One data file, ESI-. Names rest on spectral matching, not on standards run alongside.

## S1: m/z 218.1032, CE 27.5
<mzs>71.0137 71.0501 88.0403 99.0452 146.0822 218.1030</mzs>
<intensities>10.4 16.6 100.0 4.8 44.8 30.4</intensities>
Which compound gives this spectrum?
Level 2: pantothenic acid | C9H17NO5 | [M-H]- | CC(C)(CO)C(O)C(=O)NCCC(=O)O. (Organooxygen compounds).
Annotated peaks: m/z 71.0137 C3H3O2- | m/z 71.0501 C4H7O- | m/z 88.0403 C3H6NO2- | m/z 99.0452 C5H7O2- | m/z 146.0822 C6H12NO3- loss of C3H4O2 | m/z 218.1030 C9H16NO5- precursor

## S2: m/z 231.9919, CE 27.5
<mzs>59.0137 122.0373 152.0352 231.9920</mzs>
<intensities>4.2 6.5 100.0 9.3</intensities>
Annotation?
C7H6NO6S-; most likely C7H7NO6S as [M-H]-. No structure assigned. Class: Organic sulfuric acids and derivatives.
Structure candidates for C7H7NO6S [M-H]-, most likely first: Cc1ccc(OS(=O)(=O)O)c([N+](=O)[O-])c1 (in silico): 0.09 | Cc1ccc([N+](=O)[O-])c(OS(=O)(=O)O)c1 (in silico): 0.03 | not listed: 0.88
Annotated peaks: m/z 59.0137 C2H3O2- | m/z 152.0352 C7H6NO3- loss of SO3 | m/z 231.9920 C7H6NO6S- precursor

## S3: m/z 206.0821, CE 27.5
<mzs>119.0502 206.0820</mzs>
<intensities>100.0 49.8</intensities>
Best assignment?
Tentative composition C11H12NO3-.
Structure candidates for C11H13NO3 [M-H]-, most likely first: N-(2-hydroxyethyl)-3-(4-hydroxyphenyl)prop-2-enamide, O=C(C=Cc1ccc(O)cc1)NCCO: 0.36 | not listed: 0.64
Annotated peaks: m/z 119.0502 C8H7O- loss of C3H5NO2 | m/z 206.0820 C11H12NO3- precursor

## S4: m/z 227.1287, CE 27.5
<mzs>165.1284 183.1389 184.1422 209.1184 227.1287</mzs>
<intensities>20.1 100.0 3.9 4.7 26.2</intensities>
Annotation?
Ion formula C12H19O4-; adduct and structure open. Class: Fatty Acyls.
Annotated peaks: m/z 165.1284 C11H17O- loss of CH2O3 | m/z 183.1389 C11H19O2- loss of CO2 | m/z 209.1184 C12H17O3- loss of H2O | m/z 227.1287 C12H19O4- precursor

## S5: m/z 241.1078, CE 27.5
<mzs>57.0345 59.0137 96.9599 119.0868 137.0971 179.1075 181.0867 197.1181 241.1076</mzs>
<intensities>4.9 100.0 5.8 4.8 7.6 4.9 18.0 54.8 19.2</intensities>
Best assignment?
Ion formula C12H17O5-; adduct and structure open.
Annotated peaks: m/z 57.0345 C3H5O- | m/z 59.0137 C2H3O2- | m/z 119.0868 C9H11- | m/z 137.0971 C9H13O- | m/z 179.1075 C11H15O2- loss of CH2O3 | m/z 181.0867 C10H13O3- loss of C2H4O2 | m/z 197.1181 C11H17O3- loss of CO2 | m/z 241.1076 C12H17O5- precursor

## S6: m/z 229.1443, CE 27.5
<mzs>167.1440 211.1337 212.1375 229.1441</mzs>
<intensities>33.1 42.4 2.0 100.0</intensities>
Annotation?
[M-H]-, C12H22O4, O=C(O)CCCCCCCCCCC(=O)O, Dodecanedioic acid [level 2] Chain, branch and double-bond positions are not determined. Compound class: Lipids and lipid-like molecules > Fatty Acyls.
Annotated peaks: m/z 167.1440 C11H19O- loss of CH2O3 | m/z 211.1337 C12H19O3- loss of H2O | m/z 229.1441 C12H21O4- precursor

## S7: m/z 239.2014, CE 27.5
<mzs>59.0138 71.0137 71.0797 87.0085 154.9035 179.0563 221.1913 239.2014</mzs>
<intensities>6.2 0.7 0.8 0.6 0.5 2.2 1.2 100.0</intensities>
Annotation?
C15H27O2-; most likely C15H28O2 as [M-H]-. No structure assigned.
Annotated peaks: m/z 59.0138 C2H3O2- | m/z 71.0137 C3H3O2- | m/z 221.1913 C15H25O- loss of H2O | m/z 239.2014 C15H27O2- precursor

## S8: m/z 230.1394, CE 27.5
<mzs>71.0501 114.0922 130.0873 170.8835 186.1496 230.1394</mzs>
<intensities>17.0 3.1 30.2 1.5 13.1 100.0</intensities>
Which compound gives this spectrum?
C11H20NO4-; most likely C11H21NO4 as [M-H]-. No structure assigned. Class: Carboxylic acids and derivatives.
Structure candidates for C11H21NO4 [M-H]-, most likely first: CC(C)CC(NC(=O)C(O)C(C)C)C(=O)O: 0.10 | CCC(C)C(NC(=O)C(O)C(C)C)C(=O)O (in silico): 0.05 | not listed: 0.85
Annotated peaks: m/z 71.0501 C4H7O- | m/z 114.0922 C6H12NO- | m/z 130.0873 C6H12NO2- | m/z 186.1496 C10H20NO2- loss of CO2 | m/z 230.1394 C11H20NO4- precursor

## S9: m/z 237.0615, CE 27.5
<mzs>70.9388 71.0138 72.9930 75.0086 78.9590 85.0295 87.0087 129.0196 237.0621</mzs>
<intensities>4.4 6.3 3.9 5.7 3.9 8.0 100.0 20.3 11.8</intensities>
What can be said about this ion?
C8H13O8-; most likely C8H14O8 as [M-H]-. No structure assigned.
Structure candidates for C8H14O8 [M-H]-, most likely first: 3-Deoxy-manno-oct-2-ulosonic acid, O=C(O)C1(O)CC(O)C(O)C(C(O)CO)O1: 0.34 | O=C(O)C(=O)CC(O)C(O)C(O)C(O)CO: 0.14 | O=C(O)C(O)C1OC(CO)C(O)C(O)C1O: 0.06 | not listed: 0.46
Annotated peaks: m/z 71.0138 C3H3O2- | m/z 75.0086 C2H3O3- | m/z 85.0295 C4H5O2- | m/z 87.0087 C3H3O3- | m/z 129.0196 C5H5O4- | m/z 237.0621 C8H13O8- precursor

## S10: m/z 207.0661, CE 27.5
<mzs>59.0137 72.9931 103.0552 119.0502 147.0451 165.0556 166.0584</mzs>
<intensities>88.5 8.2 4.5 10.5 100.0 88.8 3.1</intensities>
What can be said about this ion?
Ion formula C11H11O4-; adduct and structure open.
Annotated peaks: m/z 59.0137 C2H3O2- | m/z 72.9931 C2HO3- | m/z 103.0552 C8H7- | m/z 119.0502 C8H7O- loss of C3H4O3 | m/z 147.0451 C9H7O2- loss of C2H4O2 | m/z 165.0556 C9H9O3- loss of C2H2O

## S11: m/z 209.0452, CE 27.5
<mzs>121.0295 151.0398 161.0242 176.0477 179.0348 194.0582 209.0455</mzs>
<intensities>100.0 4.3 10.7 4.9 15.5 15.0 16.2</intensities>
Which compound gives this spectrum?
C10H9O5-; most likely C10H10O5 as [M-H]-. No structure assigned.
Annotated peaks: m/z 121.0295 C7H5O2- loss of C3H4O3 | m/z 151.0398 C8H7O3- loss of C2H2O2 | m/z 161.0242 C9H5O3- loss of CH4O2 | m/z 179.0348 C9H7O4- loss of CH2O | m/z 209.0455 C10H9O5- precursor

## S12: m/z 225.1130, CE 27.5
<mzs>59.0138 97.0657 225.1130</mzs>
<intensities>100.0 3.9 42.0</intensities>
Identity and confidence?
C12H17O4-; most likely C12H18O4 as [M-H]-. No structure assigned.
Structure candidates for C12H18O4 [M-H]-, most likely first: 12-hydroxyjasmonic acid, O=C(O)CC1CCC(=O)C1CC=CCCO: 0.42 | 4'-hydroxyjasmonic acid, CC(O)C=CCC1C(=O)CCC1CC(=O)O: 0.06 | not listed: 0.52
Annotated peaks: m/z 59.0138 C2H3O2- | m/z 225.1130 C12H17O4- precursor

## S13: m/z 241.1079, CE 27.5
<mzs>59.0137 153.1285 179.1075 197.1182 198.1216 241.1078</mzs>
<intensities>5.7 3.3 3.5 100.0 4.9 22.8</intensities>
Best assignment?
C12H17O5-; most likely C12H18O5 as [M-H]-. No structure assigned.
Annotated peaks: m/z 59.0137 C2H3O2- | m/z 197.1182 C11H17O3- loss of CO2 | m/z 241.1078 C12H17O5- precursor

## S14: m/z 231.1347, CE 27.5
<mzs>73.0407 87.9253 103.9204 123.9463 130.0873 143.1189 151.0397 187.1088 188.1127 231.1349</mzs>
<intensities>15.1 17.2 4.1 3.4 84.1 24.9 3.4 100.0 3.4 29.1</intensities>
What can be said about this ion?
C10H19N2O4-; most likely C10H20N2O4 as [M-H]-. No structure assigned. Class: Carboxylic acids and derivatives.
Structure candidates for C10H20N2O4 [M-H]-, most likely first: Threonylleucine, CC(C)CC(NC(=O)C(N)C(C)O)C(=O)O: 0.30 | Thr-Ile, CCC(C)C(NC(=O)C(N)C(C)O)C(=O)O: 0.20 | not listed: 0.50
Annotated peaks: m/z 73.0407 C2H5N2O- | m/z 130.0873 C6H12NO2- | m/z 143.1189 C7H15N2O- loss of C3H4O3 | m/z 187.1088 C8H15N2O3- loss of C2H4O | m/z 231.1349 C10H19N2O4- precursor

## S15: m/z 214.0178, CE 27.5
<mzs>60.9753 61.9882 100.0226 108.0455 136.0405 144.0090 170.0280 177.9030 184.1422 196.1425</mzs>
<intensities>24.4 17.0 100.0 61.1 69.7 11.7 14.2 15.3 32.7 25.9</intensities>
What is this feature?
Tentative composition C8H8NO4S-. Class: Benzene and substituted derivatives.
Annotated peaks: m/z 60.9753 CHOS- | m/z 100.0226 C4H6NS- | m/z 108.0455 C6H6NO- | m/z 136.0405 C7H6NO2- loss of CH2O2S | m/z 170.0280 C7H8NO2S- loss of CO2

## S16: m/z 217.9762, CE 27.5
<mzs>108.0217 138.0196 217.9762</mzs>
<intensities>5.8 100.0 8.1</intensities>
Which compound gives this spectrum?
C6H4NO6S-; most likely C6H5NO6S as [M-H]-. No structure assigned.
Structure candidates for C6H5NO6S [M-H]-, most likely first: 4-Nitrophenyl sulfate, O=[N+]([O-])c1ccc(OS(=O)(=O)O)cc1: 0.22 | not listed: 0.78
Annotated peaks: m/z 138.0196 C6H4NO3- loss of SO3 | m/z 217.9762 C6H4NO6S- precursor

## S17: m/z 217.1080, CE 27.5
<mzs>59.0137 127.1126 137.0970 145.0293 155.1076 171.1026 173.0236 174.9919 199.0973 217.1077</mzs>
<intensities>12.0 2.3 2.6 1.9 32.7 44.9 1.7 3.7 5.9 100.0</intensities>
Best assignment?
Ion formula C10H17O5-; adduct and structure open.
Annotated peaks: m/z 59.0137 C2H3O2- | m/z 127.1126 C8H15O- loss of C2H2O4 | m/z 137.0970 C9H13O- loss of CH4O4 | m/z 155.1076 C9H15O2- loss of CH2O3 | m/z 171.1026 C9H15O3- loss of CH2O2 | m/z 199.0973 C10H15O4- loss of H2O | m/z 217.1077 C10H17O5- precursor

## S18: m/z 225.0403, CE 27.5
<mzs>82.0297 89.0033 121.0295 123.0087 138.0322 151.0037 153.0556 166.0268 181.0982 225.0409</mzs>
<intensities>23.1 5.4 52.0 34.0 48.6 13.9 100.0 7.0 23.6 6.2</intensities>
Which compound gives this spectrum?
Ion formula C10H9O6-; adduct and structure open.
Annotated peaks: m/z 121.0295 C7H5O2- | m/z 138.0322 C7H6O3-• | m/z 153.0556 C8H9O3- loss of C2O3 | m/z 225.0409 C10H9O6- precursor

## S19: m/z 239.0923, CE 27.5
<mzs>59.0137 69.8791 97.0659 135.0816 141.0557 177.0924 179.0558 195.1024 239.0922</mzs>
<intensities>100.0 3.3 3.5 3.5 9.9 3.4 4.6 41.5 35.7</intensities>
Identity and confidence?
C12H15O5-; most likely C12H16O5 as [M-H]-. No structure assigned.
Structure candidates for C12H16O5 [M-H]-, most likely first: O=C(O)CC=CCC1C(=O)CCC1CC(=O)O (in silico): 0.12 | 2-carboxyethyl-5-furanpentanoic acid, O=C(O)CCCCc1ccc(CCC(=O)O)o1: 0.07 | O=C(O)CC1CCC2OC3CC2(CCC3=O)O1: 0.07 | O=C(O)CC1CCC2OC3CC2(CC2OC23)O1: 0.05 | 3-methyl-5-carboxypropyl-2-furanpropanoic acid, Cc1cc(CCCC(=O)O)oc1CCC(=O)O: 0.03 | not listed: 0.66
Annotated peaks: m/z 59.0137 C2H3O2- | m/z 141.0557 C7H9O3- loss of C5H6O2 | m/z 195.1024 C11H15O3- loss of CO2 | m/z 239.0922 C12H15O5- precursor

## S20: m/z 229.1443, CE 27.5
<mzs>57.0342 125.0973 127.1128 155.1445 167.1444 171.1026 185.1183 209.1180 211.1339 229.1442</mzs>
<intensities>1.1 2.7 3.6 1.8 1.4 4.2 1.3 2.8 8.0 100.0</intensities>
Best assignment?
Ion formula C12H21O4-; adduct and structure open.
Annotated peaks: m/z 57.0342 C3H5O- | m/z 125.0973 C8H13O- | m/z 127.1128 C8H15O- | m/z 155.1445 C10H19O- loss of C2H2O3 | m/z 167.1444 C11H19O- loss of CH2O3 | m/z 171.1026 C9H15O3- loss of C3H6O | m/z 185.1183 C10H17O3- loss of C2H4O | m/z 211.1339 C12H19O3- loss of H2O | m/z 229.1442 C12H21O4- precursor

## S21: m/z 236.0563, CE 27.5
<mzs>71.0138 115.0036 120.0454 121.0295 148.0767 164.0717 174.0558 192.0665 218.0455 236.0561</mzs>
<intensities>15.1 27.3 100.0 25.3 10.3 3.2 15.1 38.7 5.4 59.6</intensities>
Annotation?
Ion formula C11H10NO5-; adduct and structure open. Class: Carboxylic acids and derivatives.
Annotated peaks: m/z 71.0138 C3H3O2- | m/z 115.0036 C4H3O4- | m/z 120.0454 C7H6NO- | m/z 121.0295 C7H5O2- | m/z 148.0767 C9H10NO- loss of C2O4 | m/z 174.0558 C10H8NO2- loss of CH2O3 | m/z 192.0665 C10H10NO3- loss of CO2 | m/z 218.0455 C11H8NO4- loss of H2O | m/z 236.0561 C11H10NO5- precursor

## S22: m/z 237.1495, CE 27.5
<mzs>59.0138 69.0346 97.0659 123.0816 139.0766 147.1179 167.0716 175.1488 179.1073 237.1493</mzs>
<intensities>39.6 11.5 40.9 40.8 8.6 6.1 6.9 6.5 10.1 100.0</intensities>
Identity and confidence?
Ion formula C14H21O3-; adduct and structure open. Class: Fatty Acyls.
Annotated peaks: m/z 59.0138 C2H3O2- | m/z 69.0346 C4H5O- | m/z 97.0659 C6H9O- | m/z 123.0816 C8H11O- | m/z 139.0766 C8H11O2- loss of C6H10O | m/z 147.1179 C11H15- loss of C3H6O3 | m/z 167.0716 C9H11O3- loss of C5H10 | m/z 175.1488 C13H19- loss of CH2O3 | m/z 179.1073 C11H15O2- loss of C3H6O | m/z 237.1493 C14H21O3- precursor

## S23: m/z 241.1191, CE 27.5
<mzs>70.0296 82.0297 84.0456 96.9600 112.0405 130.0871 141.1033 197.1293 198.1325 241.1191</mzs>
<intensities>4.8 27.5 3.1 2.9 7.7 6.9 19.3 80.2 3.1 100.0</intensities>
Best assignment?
C11H17N2O4-; most likely C11H18N2O4 as [M-H]-. No structure assigned. Class: Carboxylic acids and derivatives.
Structure candidates for C11H18N2O4 [M-H]-, most likely first: Pyroglutamylleucine, CC(C)CC(NC(=O)C1CCC(=O)N1)C(=O)O: 0.41 | PyroglutamylIsoleucine, CCC(C)C(NC(=O)C1CCC(=O)N1)C(=O)O: 0.28 | 2-[(5-oxopyrrolidine-2-carbonyl)amino]hexanoic acid, CCCCC(NC(=O)C1CCC(=O)N1)C(=O)O: 0.05 | not listed: 0.26
Annotated peaks: m/z 70.0296 C3H4NO- | m/z 82.0297 C4H4NO- | m/z 112.0405 C5H6NO2- | m/z 130.0871 C6H12NO2- | m/z 141.1033 C7H13N2O- | m/z 197.1293 C10H17N2O2- loss of CO2 | m/z 241.1191 C11H17N2O4- precursor

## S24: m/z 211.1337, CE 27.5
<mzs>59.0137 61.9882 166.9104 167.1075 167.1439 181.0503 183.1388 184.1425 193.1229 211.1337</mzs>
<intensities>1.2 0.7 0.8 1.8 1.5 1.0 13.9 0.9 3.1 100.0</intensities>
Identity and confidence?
Ion formula C12H19O3-; adduct and structure open. Class: Fatty Acyls.
Annotated peaks: m/z 59.0137 C2H3O2- | m/z 167.1075 C10H15O2- loss of C2H4O | m/z 167.1439 C11H19O- loss of CO2 | m/z 183.1388 C11H19O2- loss of CO | m/z 193.1229 C12H17O2- loss of H2O | m/z 211.1337 C12H19O3- precursor

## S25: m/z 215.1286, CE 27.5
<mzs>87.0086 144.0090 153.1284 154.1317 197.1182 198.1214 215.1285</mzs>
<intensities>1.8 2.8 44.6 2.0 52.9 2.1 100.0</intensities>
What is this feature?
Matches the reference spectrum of Undecanedioic acid. Formula C11H20O4, ion [M-H]-, structure C(CCCCCC(=O)O)CCCC(=O)O. Class: Lipids and lipid-like molecules > Fatty Acyls. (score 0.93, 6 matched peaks).
Annotated peaks: m/z 153.1284 C10H17O- loss of CH2O3 | m/z 197.1182 C11H17O3- loss of H2O | m/z 215.1285 C11H19O4- precursor

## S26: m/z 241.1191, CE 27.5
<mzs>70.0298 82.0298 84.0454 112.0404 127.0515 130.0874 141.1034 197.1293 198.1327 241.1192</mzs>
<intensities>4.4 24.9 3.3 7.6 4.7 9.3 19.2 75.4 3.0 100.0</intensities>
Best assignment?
C11H17N2O4-; most likely C11H18N2O4 as [M-H]-. No structure assigned. Class: Carboxylic acids and derivatives.
Structure candidates for C11H18N2O4 [M-H]-, most likely first: Pyroglutamylleucine, CC(C)CC(NC(=O)C1CCC(=O)N1)C(=O)O: 0.41 | PyroglutamylIsoleucine, CCC(C)C(NC(=O)C1CCC(=O)N1)C(=O)O: 0.28 | 2-[(5-oxopyrrolidine-2-carbonyl)amino]hexanoic acid, CCCCC(NC(=O)C1CCC(=O)N1)C(=O)O: 0.05 | not listed: 0.26
Annotated peaks: m/z 70.0298 C3H4NO- | m/z 82.0298 C4H4NO- | m/z 84.0454 C4H6NO- | m/z 112.0404 C5H6NO2- | m/z 127.0515 C5H7N2O2- | m/z 130.0874 C6H12NO2- | m/z 141.1034 C7H13N2O- | m/z 197.1293 C10H17N2O2- loss of CO2 | m/z 241.1192 C11H17N2O4- precursor

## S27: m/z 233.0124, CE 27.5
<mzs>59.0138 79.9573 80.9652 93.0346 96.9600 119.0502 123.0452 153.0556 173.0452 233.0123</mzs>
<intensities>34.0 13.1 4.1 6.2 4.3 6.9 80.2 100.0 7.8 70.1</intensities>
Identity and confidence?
C8H9O6S-; most likely C8H10O6S as [M-H]-. No structure assigned. Class: Organic sulfuric acids and derivatives.
Structure candidates for C8H10O6S [M-H]-, most likely first: Hydroxy Tyrosol 4-Sulfate, O=S(=O)(O)Oc1ccc(CCO)cc1O: 0.08 | Hydroxytyrosol 3'-sulfate, O=S(=O)(O)Oc1cc(CCO)ccc1O: 0.06 | not listed: 0.86
Annotated peaks: m/z 59.0138 C2H3O2- | m/z 80.9652 HO3S- | m/z 93.0346 C6H5O- | m/z 96.9600 HO4S- | m/z 119.0502 C8H7O- | m/z 123.0452 C7H7O2- | m/z 153.0556 C8H9O3- loss of SO3 | m/z 173.0452 C7H9O5- loss of COS | m/z 233.0123 C8H9O6S- precursor

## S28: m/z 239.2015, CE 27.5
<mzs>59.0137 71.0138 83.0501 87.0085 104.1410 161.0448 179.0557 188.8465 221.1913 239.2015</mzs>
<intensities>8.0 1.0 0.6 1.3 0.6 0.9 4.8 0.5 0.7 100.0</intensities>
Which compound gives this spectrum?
C15H27O2-; most likely C15H28O2 as [M-H]-. No structure assigned.
Annotated peaks: m/z 59.0137 C2H3O2- | m/z 71.0138 C3H3O2- | m/z 83.0501 C5H7O- | m/z 221.1913 C15H25O- loss of H2O | m/z 239.2015 C15H27O2- precursor

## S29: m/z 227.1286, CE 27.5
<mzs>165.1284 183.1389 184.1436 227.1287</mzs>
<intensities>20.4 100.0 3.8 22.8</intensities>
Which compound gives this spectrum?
Ion formula C12H19O4-; adduct and structure open. Class: Fatty Acyls.
Annotated peaks: m/z 165.1284 C11H17O- loss of CH2O3 | m/z 183.1389 C11H19O2- loss of CO2 | m/z 227.1287 C12H19O4- precursor

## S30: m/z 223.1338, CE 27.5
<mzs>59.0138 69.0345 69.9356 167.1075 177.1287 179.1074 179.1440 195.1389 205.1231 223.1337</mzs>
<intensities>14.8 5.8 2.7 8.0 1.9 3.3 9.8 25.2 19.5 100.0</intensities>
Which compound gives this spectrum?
Ion formula C13H19O3-; adduct and structure open. Class: Fatty Acyls.
Annotated peaks: m/z 59.0138 C2H3O2- | m/z 69.0345 C4H5O- | m/z 167.1075 C10H15O2- loss of C3H4O | m/z 177.1287 C12H17O- loss of CH2O2 | m/z 179.1074 C11H15O2- loss of C2H4O | m/z 179.1440 C12H19O- loss of CO2 | m/z 195.1389 C12H19O2- loss of CO | m/z 205.1231 C13H17O2- loss of H2O | m/z 223.1337 C13H19O3- precursor

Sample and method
Species named by the depositors: Bassia scoparia
MS platform: Q Exactive
Title: Reference metabolome of Bassia scoparia, several tissues, redundant spectra removed
